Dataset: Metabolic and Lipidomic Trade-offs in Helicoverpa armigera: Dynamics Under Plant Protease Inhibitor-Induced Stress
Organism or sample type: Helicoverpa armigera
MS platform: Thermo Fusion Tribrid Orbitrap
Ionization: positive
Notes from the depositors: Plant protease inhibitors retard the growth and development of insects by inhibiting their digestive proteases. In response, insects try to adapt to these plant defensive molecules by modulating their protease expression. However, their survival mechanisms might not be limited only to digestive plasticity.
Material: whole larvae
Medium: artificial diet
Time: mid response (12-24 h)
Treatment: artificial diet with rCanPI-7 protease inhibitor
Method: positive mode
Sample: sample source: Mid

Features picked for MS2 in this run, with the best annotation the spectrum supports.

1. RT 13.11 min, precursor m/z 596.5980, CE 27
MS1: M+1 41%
228.231, 42 (C14H30NO+)
238.251, 32 (C16H32N+)
247.240, 73 (C18H31+)
256.262, 71 (C16H34NO+)
265.251, 77 (C18H33O+)
274.272, 28 (C16H36NO2+)
283.261, 67 (C18H35O2+)
297.277, 38 (C19H37O2+)
311.292, 170 (C20H39O2+)
312.324, 238 (C20H42NO+)
340.355, 123 (C22H46NO+)
560.573, 23 (C38H74NO+)
578.583, 389 (C38H76NO2+)
596.594, 1000 (C38H78NO3+ (precursor))
ID: C38H78NO3+; most likely C38H77NO3 as [M+H]+. No structure assigned. Class: Sphingolipids.

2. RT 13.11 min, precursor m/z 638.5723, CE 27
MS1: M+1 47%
81.070, 56 (C6H9+)
95.085, 78 (C7H11+)
109.101, 53 (C8H13+)
121.100, 59 (C9H13+)
224.236, 127 (C15H30N+)
236.236, 526 (C16H30N+)
254.246, 57 (C16H32NO+)
265.251, 64 (C18H33O+)
337.271, 299 (C21H37O3+)
339.287, 1000 (C21H39O3+)
341.303, 354 (C21H41O3+)
354.334, 164 (C22H44NO2+)
602.583, 62
603.531, 547 (C39H71O4+)
ID: Ion formula C39H76NO5+; adduct and structure open. Class: Glycerolipids.

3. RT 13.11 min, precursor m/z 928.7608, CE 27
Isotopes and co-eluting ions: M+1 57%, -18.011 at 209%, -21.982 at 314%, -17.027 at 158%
81.069, 145 (C6H9+)
95.085, 195 (C7H11+)
109.101, 161 (C8H13+)
121.101, 111 (C9H13+)
125.095, 144 (C8H13O+)
135.116, 104 (C10H15+)
275.199, 307
293.209, 1000
337.271, 111
599.498, 113
601.515, 686
613.480, 116 (C37H66NaO5+)
629.474, 493 (C37H66NaO6+)
631.489, 500
ID: Ion formula C55H103NNaO8+; adduct and structure open. This ion alone may not settle the call.
